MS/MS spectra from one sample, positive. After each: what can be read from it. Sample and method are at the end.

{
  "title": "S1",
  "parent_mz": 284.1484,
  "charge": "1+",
  "peaks": {"70.0655": [9, "C4H8N+"], "72.0810": [6, "C4H10N+"], "84.0810": [13, "C5H10N+"], "105.0700": [30, "C8H9+"], "134.0965": [30, "C9H12N+"], "188.0707": [18, "C11H10NO2+ (C3H12O3 lost)"], "203.0816": 11, "208.0607": 9, "248.1279": [10, "C14H18NO3+ (2 H2O lost)"], "249.0873": 30, "250.0703": 8, "266.1385": [100, "C14H20NO4+ (H2O lost)"], "267.0977": 9, "267.1412": 9}
}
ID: Likely formula C14H21NO5 ([M+H]+, ion C14H22NO5+). RT 0.7 min.

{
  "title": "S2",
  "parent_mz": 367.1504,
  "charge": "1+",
  "peaks": {"130.0650": [20, "C9H8N+"], "132.0808": [16, "C9H10N+"], "144.0807": [37, "C10H10N+"], "146.0602": [39, "C9H8NO+"], "156.0806": [29, "C11H10N+"], "188.0708": [100, "C11H10NO2+"], "202.0868": [17, "C12H12NO2+"], "229.0974": [91, "C13H13N2O2+"], "252.0733": 16, "258.1123": [24, "C15H16NO3+"], "276.1230": [26, "C15H18NO4+ (C2H5NO3 lost)"], "331.1295": 18, "332.1122": [39, "C17H18NO6+ (H2O + NH3 lost)"], "349.1396": 43}
}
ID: C17H22N2O7, [M+H]+: 1-beta-D-Glucopyranosyl-L-tryptophan or an isomer (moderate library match). NC(Cc1cn(C2OC(CO)C(O)C(O)C2O)c2ccccc12)C(=O)O. Belongs to Nucleosides, nucleotides, and analogues / Nucleoside and nucleotide analogues. RT 0.7 min.

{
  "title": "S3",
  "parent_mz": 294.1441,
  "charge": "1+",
  "peaks": {"70.0655": [66, "C4H8N+"], "72.0812": [17, "C4H10N+"], "83.0605": [46, "C4H7N2+"], "84.0448": [31, "C4H6NO+"], "84.0809": [30, "C5H10N+"], "86.0967": [17, "C5H12N+"], "112.0870": [9, "C5H10N3+"], "120.0810": [100, "C8H10N+"], "166.0866": [41, "C9H12NO2+"], "191.1181": [10, "C11H15N2O+"], "206.1184": [9, "C12H16NO2+ (C2H4N2O2 lost)"], "231.1126": [45, "C13H15N2O2+ (CH5NO2 lost)"], "276.1343": [73, "C14H18N3O3+ (H2O lost)"], "277.1175": [22, "C14H17N2O4+ (NH3 lost)"]}
}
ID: The ion is C14H20N3O4+. Class: Carboxylic acids and derivatives. RT 0.8 min.

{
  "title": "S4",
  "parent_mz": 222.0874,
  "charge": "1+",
  "peaks": {"58.0657": [4, "C3H8N+"], "86.0966": 5, "101.0600": [5, "C5H9O2+"], "119.0495": [5, "C8H7O+"], "120.0809": [40, "C8H10N+"], "122.0965": [10, "C8H12N+ (C2N2O3 lost)"], "134.0601": [100, "C8H8NO+ (C2H4N2O2 lost)"], "135.0635": 5, "166.0865": [22, "C9H12NO2+ (CN2O lost)"], "177.1024": 8, "178.1229": 5, "199.9967": 4, "204.0771": [35, "C10H10N3O2+ (H2O lost)"], "222.0881": [85, "C10H12N3O3+ (precursor)"]}
}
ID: Best ion formula, uncertain: C10H12N3O3+. RT 0.9 min.

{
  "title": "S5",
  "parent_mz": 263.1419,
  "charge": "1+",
  "peaks": {"69.0703": [6, "C5H9+"], "84.0811": [7, "C5H10N+"], "86.0965": [100, "C5H12N+"], "144.0809": 5, "146.0602": 19, "150.0586": [11, "C5H12NO2S+"], "188.0706": 24, "263.1396": [14, "C11H23N2O3S+ (precursor)"]}
}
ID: [M+H]+ of C11H22N2O3S. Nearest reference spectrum H-Ile-Met-OH, C(CSC)C(NC(=O)C(N)C(C)CC)C(=O)O; the fit is partial, so an isomer is as likely. The spectrum does not separate it from Leu-met (CSCCC(NC(=O)C(N)CC(C)C)C(=O)O). (Organic acids and derivatives / Carboxylic acids and derivatives). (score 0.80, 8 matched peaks). RT 0.9 min.

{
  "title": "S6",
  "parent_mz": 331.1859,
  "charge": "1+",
  "peaks": {"70.0655": [26, "C4H8N+"], "72.0810": [17, "C4H10N+"], "86.0965": [27, "C5H12N+"], "116.0707": [18, "C5H10NO2+"], "149.0598": [26, "C9H9O2+"], "235.1439": [24, "C13H19N2O2+ (C2H8O4 lost)"], "249.1595": [16, "C14H21N2O2+ (CH6O4 lost)"], "253.1547": [62, "C13H21N2O3+ (C2H6O3 lost)"], "259.1437": [20, "C15H19N2O2+ (H8O4 lost)"], "277.1541": [83, "C15H21N2O3+ (3 H2O lost)"], "283.1662": [26, "C14H23N2O4+ (CH4O2 lost)"], "295.1650": [33, "C15H23N2O4+ (2 H2O lost)"], "313.1751": [100, "C15H25N2O5+ (H2O lost)"], "331.1862": [35, "C15H27N2O6+ (precursor)"]}
}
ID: Likely formula C15H26N2O6 ([M+H]+, ion C15H27N2O6+). RT 1.0 min.

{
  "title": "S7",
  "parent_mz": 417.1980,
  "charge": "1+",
  "peaks": {"70.0652": [5, "C4H8N+"], "72.0810": [5, "C4H10N+"], "84.0808": [4, "C5H10N+"], "86.0600": [16, "C4H8NO+"], "86.0965": [100, "C5H12N+"], "132.0655": [60, "C5H10NO3+"], "173.0556": [5, "C6H9N2O4+"], "258.1445": [10, "C11H20N3O4+"]}
}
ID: Likely formula C17H28N4O8 ([M+H]+, ion C17H29N4O8+). Class: Carboxylic acids and derivatives. RT 1.0 min.
Structure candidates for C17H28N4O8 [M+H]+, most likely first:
  0.15 CCC(C)C(NC(=O)C(CC(=O)O)NC(=O)CN)C(=O)N1CC(O)CC1C(=O)O (in silico)
  0.04 CC(C)CC(NC(=O)C(CC(=O)O)NC(=O)CN)C(=O)N1CC(O)CC1C(=O)O (in silico)
  0.81 other

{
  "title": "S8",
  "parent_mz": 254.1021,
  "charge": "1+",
  "peaks": {"55.0548": [17, "C4H7+"], "70.0655": [13, "C4H8N+"], "84.0809": [18, "C5H10N+"], "101.0599": [28, "C5H9O2+"], "112.0395": [6, "C5H6NO2+"], "120.0809": [12, "C8H10N+"], "136.0759": [12, "C8H10NO+"], "140.0343": [92, "C6H6NO3+"], "142.0687": 15, "154.0500": [100, "C7H8NO3+"], "160.0787": 7, "183.9123": 6, "213.9233": 37, "254.1013": [17, "C12H16NO5+ (precursor)"]}
}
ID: The ion is C12H16NO5+. RT 1.0 min.

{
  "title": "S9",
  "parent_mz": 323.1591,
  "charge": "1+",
  "peaks": {"70.0656": [7, "C4H8N+"], "84.0810": [9, "C5H10N+"], "86.0966": [10, "C5H12N+"], "144.0809": [100, "C10H10N+"], "174.0764": [8, "C7H12NO4+"], "185.1077": [14, "C12H13N2+"], "276.1224": [14, "C15H18NO4+ (CH5NO lost)"], "288.1235": [10, "C16H18NO4+ (H2O + NH3 lost)"], "305.1491": [25, "C16H21N2O4+ (H2O lost)"], "323.1605": [14, "C16H23N2O5+ (precursor)"]}
}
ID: Likely formula C16H22N2O5 ([M+H]+, ion C16H23N2O5+). RT 1.1 min.
Structure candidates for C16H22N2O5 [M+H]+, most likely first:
  0.07 OCC1OC(O)C(NCCc2c[nH]c3ccccc23)C(O)C1O (in silico)
  0.06 NCCc1cn(C2OC(CO)C(O)C(O)C2O)c2ccccc12
  0.03 OCC1OC(NCCc2c[nH]c3ccccc23)C(O)C(O)C1O (in silico)
  0.84 other

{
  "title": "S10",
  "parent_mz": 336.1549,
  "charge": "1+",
  "peaks": {"60.0561": 30, "70.0655": [18, "C4H8N+"], "84.0810": [21, "C5H10N+"], "86.0965": [17, "C5H12N+"], "120.0804": [34, "C8H10N+"], "127.0865": [27, "C6H11N2O+"], "132.0655": [92, "C5H10NO3+"], "177.1027": [27, "C10H13N2O+"], "246.1241": [17, "C13H16N3O2+ (C3H6O3 lost)"], "258.1235": [37, "C14H16N3O2+ (C2H6O3 lost)"], "276.1337": [100, "C14H18N3O3+ (C2H4O2 lost)"], "300.1345": [25, "C16H18N3O3+ (2 H2O lost)"], "318.1448": [32, "C16H20N3O4+ (H2O lost)"], "336.1541": [18, "C16H22N3O5+ (precursor)"]}
}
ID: Likely formula C16H21N3O5 ([M+H]+, ion C16H22N3O5+). RT 1.1 min.

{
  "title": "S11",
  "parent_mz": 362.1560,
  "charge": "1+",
  "peaks": {"70.0290": [23, "C3H4NO+"], "70.0655": [20, "C4H8N+"], "84.0808": [10, "C5H10N+"], "86.0966": [100, "C5H12N+"], "88.0394": [30, "C3H6NO2+"], "116.0708": [10, "C5H10NO2+"], "118.0868": [10, "C5H12NO2+"], "130.0500": [9, "C5H8NO3+"], "132.1020": [36, "C6H14NO2+"], "158.0451": [11, "C6H8NO4+"], "185.0558": [47, "C7H9N2O4+"], "201.1233": [29, "C9H17N2O3+"], "231.0609": [33, "C8H11N2O6+"], "298.1396": [9, "C13H20N3O5+ (CH2O2 + H2O lost)"]}
}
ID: Likely formula C14H23N3O8 ([M+H]+, ion C14H24N3O8+). RT 1.1 min.
Structure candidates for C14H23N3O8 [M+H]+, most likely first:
  0.12 Asp-Asp-Ile, CCC(C)C(NC(=O)C(CC(=O)O)NC(=O)C(N)CC(=O)O)C(=O)O
  0.11 Asp-Asp-Leu, CC(C)CC(NC(=O)C(CC(=O)O)NC(=O)C(N)CC(=O)O)C(=O)O
  0.77 other

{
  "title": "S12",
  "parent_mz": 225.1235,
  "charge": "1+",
  "peaks": {"55.0548": [9, "C4H7+"], "84.0809": [16, "C5H10N+"], "101.0599": [14, "C5H9O2+"], "126.0550": [32, "C6H8NO2+ (C5H9NO lost)"], "134.0964": [45, "C9H12N+ (C2H5NO3 lost)"], "136.0759": [14, "C8H10NO+ (C3H7NO2 lost)"], "155.9739": 8, "161.1074": [46, "C10H13N2+ (CH2O2 + H2O lost)"], "165.0541": [5, "C9H9O3+ (C2H8N2 lost)"], "184.9696": 8, "197.1285": [12, "C10H17N2O2+ (CO lost)"], "201.9739": 10, "207.1133": [19, "C11H15N2O2+ (H2O lost)"], "225.1238": [100, "C11H17N2O3+ (precursor)"]}
}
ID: The ion is C11H17N2O3+. RT 1.1 min.

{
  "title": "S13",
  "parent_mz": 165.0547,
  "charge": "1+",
  "peaks": {"69.0338": [6, "C4H5O+ (C5H4O2 lost)"], "109.0649": [6, "C7H9O+ (C2O2 lost)"], "123.0441": [28, "C7H7O2+ (C2H2O lost)"], "137.0598": [100, "C8H9O2+ (CO lost)"], "138.0633": 5, "141.9787": 10, "142.9671": 9, "165.0549": [52, "C9H9O3+ (precursor)"]}
}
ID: The ion is C9H9O3+. RT 1.2 min.

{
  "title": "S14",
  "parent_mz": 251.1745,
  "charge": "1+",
  "peaks": {"84.0809": [20, "C5H10N+"], "84.9598": 10, "86.0965": [100, "C5H12N+"], "110.0712": 6, "129.1021": [7, "C6H13N2O+"], "149.0595": [12, "C9H9O2+"], "186.2004": 6, "200.9190": 9, "210.9514": 25, "218.9297": 9, "228.9146": 19, "232.9286": 25, "234.1493": [9, "C14H20NO2+ (NH3 lost)"], "251.1754": [78, "C14H23N2O2+ (precursor)"]}
}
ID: The ion is C14H23N2O2+. RT 1.2 min.
Structure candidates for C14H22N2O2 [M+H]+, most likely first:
  0.07 N-(5-aminopentyl)-2-(4-methoxyphenyl)acetamide, COc1ccc(CC(=O)NCCCCCN)cc1
  0.05 N-(5-aminopentyl)-2-(3-methoxyphenyl)acetamide, COc1cccc(CC(=O)NCCCCCN)c1
  0.04 NCCCCCNC(=O)C(O)Cc1ccccc1 (in silico)
  0.03 NCCCCCNC(=O)CCc1ccccc1O (in silico)
  0.81 other

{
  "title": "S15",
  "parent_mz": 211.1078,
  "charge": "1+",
  "peaks": {"70.0654": [16, "C4H8N+"], "72.0810": [97, "C4H10N+"], "84.0808": [15, "C5H10N+"], "86.0965": [15, "C5H12N+"], "96.0444": [53, "C5H6NO+"], "120.0808": [22, "C8H10N+ (C2H5NO3 lost)"], "122.0234": [18, "C6H4NO2+ (C4H11NO lost)"], "122.0965": [100, "C8H12N+ (C2H3NO3 lost)"], "139.1229": [23, "C8H15N2+ (C2O3 lost)"], "150.0915": [44, "C9H12NO+ (CH3NO2 lost)"], "152.0342": [39, "C7H6NO3+ (C3H9N lost)"], "167.1179": [29, "C9H15N2O+ (CO2 lost)"], "194.0811": [20, "C10H12NO3+ (NH3 lost)"], "211.1072": [45, "C10H15N2O3+ (precursor)"]}
}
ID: Likely formula C10H14N2O3 ([M+H]+, ion C10H15N2O3+). RT 1.2 min.
Structure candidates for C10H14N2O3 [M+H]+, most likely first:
  0.12 NCCCCn1c(C=O)ccc1C(=O)O (in silico)
  0.88 other

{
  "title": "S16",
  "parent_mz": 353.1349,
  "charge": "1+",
  "peaks": {"84.0445": [5, "C4H6NO+"], "84.0809": [10, "C5H10N+"], "114.0551": [20, "C5H8NO2+"], "120.0809": [100, "C8H10N+"], "131.0493": [6, "C9H7O+"], "142.0499": [35, "C6H8NO3+"], "166.0865": [65, "C9H12NO2+"], "186.0915": [12, "C12H12NO+"], "232.0971": [14, "C13H14NO3+"], "278.1021": [12, "C14H16NO5+ (C2H5NO2 lost)"], "353.1334": [4, "C16H21N2O7+ (precursor)"]}
}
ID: Likely formula C16H20N2O7 ([M+H]+, ion C16H21N2O7+). Class: Carboxylic acids and derivatives. RT 1.4 min.
Structure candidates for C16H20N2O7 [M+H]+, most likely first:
  0.13 O=C(O)CNC(CCC(=O)NC(Cc1ccccc1)C(=O)O)C(=O)O (in silico)
  0.05 O=C(O)CNC(=O)CCC(NC(Cc1ccccc1)C(=O)O)C(=O)O (in silico)
  0.82 other

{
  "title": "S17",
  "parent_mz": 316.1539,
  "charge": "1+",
  "peaks": {"55.0547": [8, "C4H7+"], "70.0656": [10, "C4H8N+"], "84.0808": [3, "C5H10N+"], "86.0966": [13, "C5H12N+"], "101.0597": [10, "C5H9O2+"], "116.0707": [23, "C5H10NO2+"], "149.0597": [10, "C9H9O2+"], "159.0654": [3, "C7H11O4+"], "173.1288": 10, "185.0834": [6, "C12H11NO+•"], "216.1021": [27, "C13H14NO2+"], "216.1236": [14, "C10H18NO4+"], "285.1358": [9, "C17H19NO3+•"], "316.1544": [100, "C18H22NO4+ (precursor)"]}
}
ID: The ion is C18H22NO4+. RT 1.4 min.

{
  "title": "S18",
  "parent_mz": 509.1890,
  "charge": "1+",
  "peaks": {"70.0655": [4, "C4H8N+"], "116.0707": [31, "C5H10NO2+"], "136.0758": [100, "C8H10NO+"], "137.0787": 4, "158.0456": [5, "C6H8NO4+"], "185.0564": [4, "C7H9N2O4+"], "231.0612": [15, "C8H11N2O6+"], "279.1342": [14, "C14H19N2O4+"]}
}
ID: Likely formula C22H28N4O10 ([M+H]+, ion C22H29N4O10+). RT 1.5 min.
Structure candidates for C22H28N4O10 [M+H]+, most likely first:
  0.22 NC(CC(=O)O)C(=O)NC(CC(=O)O)C(=O)NC(Cc1ccc(O)cc1)C(=O)N1CCCC1C(=O)O (in silico)
  0.78 other

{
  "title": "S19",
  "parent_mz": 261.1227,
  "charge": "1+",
  "peaks": {"57.0704": [29, "C4H9+"], "70.0655": [37, "C4H8N+"], "84.0807": [13, "C5H10N+"], "86.0964": [23, "C5H12N+"], "136.0759": [38, "C8H10NO+"], "145.0758": [9, "C9H9N2+"], "166.0865": [9, "C9H12NO2+ (C5H5NO lost)"], "170.0600": [35, "C11H8NO+ (C3H9NO2 lost)"], "188.0708": [100, "C11H10NO2+ (C3H7NO lost)"], "205.0982": [12, "C11H13N2O2+ (C3H4O lost)"], "205.1223": [8, "C13H17O2+ (CN2O lost)"], "216.1143": 10, "237.9091": 13, "261.1240": [49, "C14H17N2O3+ (precursor)"]}
}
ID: The ion is C14H17N2O3+. Class: Carboxylic acids and derivatives. RT 1.6 min.

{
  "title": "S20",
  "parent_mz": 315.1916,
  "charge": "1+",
  "peaks": {"70.0656": [8, "C4H8N+"], "72.0812": [3, "C4H10N+"], "84.0809": [3, "C5H10N+"], "86.0964": [7, "C5H12N+"], "105.0335": [7, "C7H5O+"], "116.0705": [12, "C5H10NO2+"], "149.0600": [29, "C9H9O2+"], "173.1284": [7, "C8H17N2O2+"], "219.1496": [7, "C13H19N2O+ (C2H8O4 lost)"], "237.1600": [7, "C13H21N2O2+ (C2H6O3 lost)"], "261.1597": [9, "C15H21N2O2+ (3 H2O lost)"], "279.1696": [9, "C15H23N2O3+ (2 H2O lost)"], "297.1799": [11, "C15H25N2O4+ (H2O lost)"], "315.1917": [100, "C15H27N2O5+ (precursor)"]}
}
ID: Best ion formula, uncertain: C15H27N2O5+. RT 1.9 min.

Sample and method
Species: Mus musculus
Instrument: Q Exactive
Preparation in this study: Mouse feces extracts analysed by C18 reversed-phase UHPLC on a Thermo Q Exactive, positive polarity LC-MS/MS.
This injection: genotype: Fpr1 knockout; medium: normal chow diet; material: feces
Dataset: SEED - Fpr1
